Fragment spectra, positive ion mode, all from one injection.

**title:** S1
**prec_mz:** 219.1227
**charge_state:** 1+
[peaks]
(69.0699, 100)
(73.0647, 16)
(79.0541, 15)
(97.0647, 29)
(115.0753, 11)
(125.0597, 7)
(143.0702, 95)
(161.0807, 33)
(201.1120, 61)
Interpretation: Likely formula C10H18O5 ([M+H]+, ion C10H19O5+). tR 4.3 min.
Ranked candidates for C10H18O5 [M+H]+: 7-(3-hydroxypropoxy)-7-oxoheptanoic acid, O=C(O)CCCCCC(=O)OCCCO (in silico), p=0.14; CC(O)COC(=O)CCCCCC(=O)O (in silico), p=0.03; something else, p=0.83
Fragment ions: 69.0699 C5H9+; 73.0647 C4H9O+; 79.0541 C6H7+; 97.0647 C6H9O+; 115.0753 C6H11O2+; 125.0597 C7H9O2+ (loss of C3H10O3); 143.0702 C7H11O3+ (loss of C3H8O2); 161.0807 C7H13O4+ (loss of C3H6O); 201.1120 C10H17O4+ (loss of H2O)

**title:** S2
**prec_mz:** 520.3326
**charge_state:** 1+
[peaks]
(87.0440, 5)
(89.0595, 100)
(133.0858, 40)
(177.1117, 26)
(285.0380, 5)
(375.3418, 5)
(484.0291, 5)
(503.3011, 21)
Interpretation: C22H46O12, [M+NH4]+: undecaethylene glycol or an isomer (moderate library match). OCCOCCOCCOCCOCCOCCOCCOCCOCCOCCOCCO. tR 4.2 min.
Fragment ions: 87.0440 C4H7O2+; 89.0595 C4H9O2+; 133.0858 C6H13O3+; 177.1117 C8H17O4+

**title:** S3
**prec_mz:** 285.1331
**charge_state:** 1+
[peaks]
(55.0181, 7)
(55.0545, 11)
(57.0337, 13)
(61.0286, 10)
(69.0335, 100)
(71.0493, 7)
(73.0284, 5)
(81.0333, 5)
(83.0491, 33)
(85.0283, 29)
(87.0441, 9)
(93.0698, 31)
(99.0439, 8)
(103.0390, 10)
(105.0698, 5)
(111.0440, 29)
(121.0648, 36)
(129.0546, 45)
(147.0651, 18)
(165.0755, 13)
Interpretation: Likely formula C14H20O6 ([M+H]+, ion C14H21O6+). tR 4.2 min.
Ranked candidates for C14H20O6 [M+H]+: Cc1ccc(C2OCC(O)C(C(O)C(O)CO)O2)cc1, p=0.11; Cc1ccc(C2OC(CO)C(O)C(C(O)CO)O2)cc1, p=0.09; OCC(O)C1OCc2ccccc2COC1C(O)CO, p=0.06; something else, p=0.74
Fragment ions: 55.0181 C3H3O+; 55.0545 C4H7+; 57.0337 C3H5O+; 61.0286 C2H5O2+; 69.0335 C4H5O+; 71.0493 C4H7O+; 73.0284 C3H5O2+; 81.0333 C5H5O+; 83.0491 C5H7O+; 85.0283 C4H5O2+; 87.0441 C4H7O2+; 93.0698 C7H9+; 99.0439 C5H7O2+; 103.0390 C4H7O3+; 105.0698 C8H9+; 111.0440 C6H7O2+; 121.0648 C8H9O+; 129.0546 C6H9O3+; 147.0651 C6H11O4+; 165.0755 C6H13O5+

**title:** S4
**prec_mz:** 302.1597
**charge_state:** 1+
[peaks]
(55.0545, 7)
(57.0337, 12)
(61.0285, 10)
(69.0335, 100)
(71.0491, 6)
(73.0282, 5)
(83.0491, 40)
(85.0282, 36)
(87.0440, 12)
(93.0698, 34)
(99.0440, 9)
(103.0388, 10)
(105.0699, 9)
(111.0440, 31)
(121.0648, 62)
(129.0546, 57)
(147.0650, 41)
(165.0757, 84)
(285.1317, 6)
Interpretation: Likely formula C14H20O6 ([M+NH4]+, ion C14H24NO6+). tR 4.2 min.
Ranked candidates for C14H20O6 [M+NH4]+: Cc1ccc(C2OC(CO)C(O)C(C(O)CO)O2)cc1, p=0.17; Cc1ccc(C2OCC(O)C(C(O)C(O)CO)O2)cc1, p=0.12; something else, p=0.71
Fragment ions: 55.0545 C4H7+; 57.0337 C3H5O+; 61.0285 C2H5O2+; 69.0335 C4H5O+; 71.0491 C4H7O+; 73.0282 C3H5O2+; 83.0491 C5H7O+; 85.0282 C4H5O2+; 87.0440 C4H7O2+; 93.0698 C7H9+; 99.0440 C5H7O2+; 103.0388 C4H7O3+; 105.0699 C8H9+; 111.0440 C6H7O2+; 121.0648 C8H9O+; 129.0546 C6H9O3+; 147.0650 C6H11O4+; 165.0757 C6H13O5+

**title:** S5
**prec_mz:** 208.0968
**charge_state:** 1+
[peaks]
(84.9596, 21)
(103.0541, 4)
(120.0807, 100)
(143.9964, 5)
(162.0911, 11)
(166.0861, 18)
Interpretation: [M+H]+, C11H13NO3, N(C(C)=O)C(Cc1ccccc1)C(=O)O, N-acetylphenylalanine [level 2]. tR 4.3 min.
Fragment ions: 103.0541 C8H7+; 120.0807 C8H10N+ phenylalanine immonium; 162.0911 C10H12NO+ (loss of CH2O2); 166.0861 C9H12NO2+ (loss of C2H2O)

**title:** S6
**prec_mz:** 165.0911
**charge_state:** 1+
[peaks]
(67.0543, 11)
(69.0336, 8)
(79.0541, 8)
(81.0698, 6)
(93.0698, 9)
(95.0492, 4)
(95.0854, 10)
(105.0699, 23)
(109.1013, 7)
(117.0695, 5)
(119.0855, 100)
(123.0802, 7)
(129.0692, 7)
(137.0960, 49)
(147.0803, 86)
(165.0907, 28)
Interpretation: Ion formula C10H13O2+; adduct and structure open. Possibly formed in the source. tR 4.2 min.
Fragment ions: 67.0543 C5H7+ (loss of C5H6O2); 69.0336 C4H5O+ (loss of C6H8O); 79.0541 C6H7+ (loss of C4H6O2); 81.0698 C6H9+ (loss of C4H4O2); 93.0698 C7H9+ (loss of C3H4O2); 95.0492 C6H7O+ (loss of C4H6O); 95.0854 C7H11+ (loss of C3H2O2); 105.0699 C8H9+ (loss of C2H4O2); 109.1013 C8H13+ (loss of C2O2); 117.0695 C9H9+ (loss of CH4O2); 119.0855 C9H11+ (loss of CH2O2); 123.0802 C8H11O+ (loss of C2H2O); 129.0692 C10H9+ (loss of 2 H2O); 137.0960 C9H13O+ (loss of CO); 147.0803 C10H11O+ (loss of H2O); 165.0907 C10H13O2+ (precursor)

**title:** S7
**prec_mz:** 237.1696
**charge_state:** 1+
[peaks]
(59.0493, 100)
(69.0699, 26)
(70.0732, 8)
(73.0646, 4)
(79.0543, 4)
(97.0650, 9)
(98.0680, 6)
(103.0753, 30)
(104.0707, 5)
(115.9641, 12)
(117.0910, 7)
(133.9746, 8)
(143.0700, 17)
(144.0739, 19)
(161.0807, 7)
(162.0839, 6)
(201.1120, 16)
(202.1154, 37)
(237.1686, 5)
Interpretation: Likely formula C11H24O5 ([M+H]+, ion C11H25O5+). tR 4.2 min.
Ranked candidates for C11H24O5 [M+H]+: COCCOCCCOCCOCCOC (in silico), p=0.08; COCCOCCOCC(C)OCCOC (in silico), p=0.03; something else, p=0.89
Fragment ions: 59.0493 C3H7O+; 69.0699 C5H9+; 73.0646 C4H9O+; 79.0543 C6H7+; 97.0650 C6H9O+; 103.0753 C5H11O2+; 117.0910 C6H13O2+; 237.1686 C11H25O5+ (precursor)

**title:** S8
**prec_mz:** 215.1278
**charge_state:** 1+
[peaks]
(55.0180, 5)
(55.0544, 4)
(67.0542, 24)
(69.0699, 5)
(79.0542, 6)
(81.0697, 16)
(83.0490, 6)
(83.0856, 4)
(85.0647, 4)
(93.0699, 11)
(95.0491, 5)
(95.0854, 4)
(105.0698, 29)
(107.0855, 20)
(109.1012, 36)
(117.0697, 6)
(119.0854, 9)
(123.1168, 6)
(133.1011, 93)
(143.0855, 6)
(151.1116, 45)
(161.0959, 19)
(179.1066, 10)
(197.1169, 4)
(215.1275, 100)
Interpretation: Ion formula C11H19O4+; adduct and structure open. tR 4.2 min.
Fragment ions: 55.0180 C3H3O+; 55.0544 C4H7+; 67.0542 C5H7+; 69.0699 C5H9+; 79.0542 C6H7+; 81.0697 C6H9+; 83.0490 C5H7O+; 83.0856 C6H11+; 85.0647 C5H9O+; 93.0699 C7H9+; 95.0491 C6H7O+; 95.0854 C7H11+; 105.0698 C8H9+; 107.0855 C8H11+; 109.1012 C8H13+; 117.0697 C9H9+ (loss of C2H10O4); 119.0854 C9H11+ (loss of C2H8O4); 123.1168 C9H15+ (loss of C2H4O4); 133.1011 C10H13+ (loss of CH6O4); 143.0855 C11H11+ (loss of H8O4); 151.1116 C10H15O+ (loss of CH2O2 + H2O); 161.0959 C11H13O+ (loss of 3 H2O); 179.1066 C11H15O2+ (loss of 2 H2O); 197.1169 C11H17O3+ (loss of H2O); 215.1275 C11H19O4+ (precursor)

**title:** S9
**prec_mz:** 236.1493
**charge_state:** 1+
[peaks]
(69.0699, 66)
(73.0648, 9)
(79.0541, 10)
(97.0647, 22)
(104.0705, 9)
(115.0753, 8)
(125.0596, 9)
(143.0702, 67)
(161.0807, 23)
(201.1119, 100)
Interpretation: Ion formula C10H22NO5+; adduct and structure open. tR 4.2 min.
Fragment ions: 69.0699 C5H9+; 73.0648 C4H9O+; 79.0541 C6H7+; 97.0647 C6H9O+; 115.0753 C6H11O2+; 125.0596 C7H9O2+; 143.0702 C7H11O3+ (loss of C3H11NO2); 161.0807 C7H13O4+ (loss of C3H9NO); 201.1119 C10H17O4+ (loss of H2O + NH3)

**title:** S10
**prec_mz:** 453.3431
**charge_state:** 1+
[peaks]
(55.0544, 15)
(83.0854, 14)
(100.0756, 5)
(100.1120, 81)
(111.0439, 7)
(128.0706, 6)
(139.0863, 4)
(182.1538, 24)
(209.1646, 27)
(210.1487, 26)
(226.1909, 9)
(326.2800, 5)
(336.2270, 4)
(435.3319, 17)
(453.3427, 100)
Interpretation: Ion formula C24H45N4O4+; adduct and structure open. tR 4.3 min.
Fragment ions: 55.0544 C4H7+; 83.0854 C6H11+; 100.0756 C5H10NO+; 100.1120 C6H14N+; 111.0439 C6H7O2+; 128.0706 C6H10NO2+; 139.0863 C7H11N2O+; 182.1538 C11H20NO+; 209.1646 C12H21N2O+; 210.1487 C12H20NO2+; 226.1909 C12H24N3O+; 326.2800 C18H36N3O2+; 336.2270 C18H30N3O3+; 435.3319 C24H43N4O3+ (loss of H2O); 453.3427 C24H45N4O4+ (precursor)

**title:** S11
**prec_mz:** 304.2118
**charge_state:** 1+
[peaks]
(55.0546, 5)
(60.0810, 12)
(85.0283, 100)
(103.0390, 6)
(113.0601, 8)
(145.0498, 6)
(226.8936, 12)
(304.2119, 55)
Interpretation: Level 3: CAR 8:0;O | C15H29NO5 | [M+H]+. Only the carbons, unsaturation and extra oxygens of the chain are known. tR 4.3 min.
Fragment ions: 55.0546 C4H7+; 60.0810 C3H10N+; 85.0283 C4H5O2+; 103.0390 C4H7O3+; 113.0601 C6H9O2+; 145.0498 C6H9O4+; 304.2119 C15H30NO5+ (precursor)

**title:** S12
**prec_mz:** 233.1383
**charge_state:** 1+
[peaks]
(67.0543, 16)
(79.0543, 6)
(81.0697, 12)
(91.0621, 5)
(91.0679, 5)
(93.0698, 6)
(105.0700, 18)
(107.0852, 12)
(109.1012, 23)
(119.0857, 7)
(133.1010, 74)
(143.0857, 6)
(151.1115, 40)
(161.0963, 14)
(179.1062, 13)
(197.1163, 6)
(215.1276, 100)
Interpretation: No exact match. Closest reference: Hydroxysebacic acid, O=C(O)CCCCCCC(O)CC(=O)O ([M+H]+ 219.1227), shifted by +14.0157 (+CH2). That gives C11H20O5 ([M+H]+). The link is tentative. tR 4.2 min.
Fragment ions: 67.0543 C5H7+; 79.0543 C6H7+; 81.0697 C6H9+; 93.0698 C7H9+; 105.0700 C8H9+; 107.0852 C8H11+; 109.1012 C8H13+; 119.0857 C9H11+; 133.1010 C10H13+; 151.1115 C10H15O+ (loss of CH6O4); 161.0963 C11H13O+ (loss of H8O4); 179.1062 C11H15O2+ (loss of 3 H2O); 197.1163 C11H17O3+ (loss of 2 H2O); 215.1276 C11H19O4+ (loss of H2O)

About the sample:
Organism: Mus musculus
Instrument: Q Exactive
Genotype: wild type
Material: blood serum
Extract: 70% methanol
Project: BAAT knockout mouse metabolome
MassIVE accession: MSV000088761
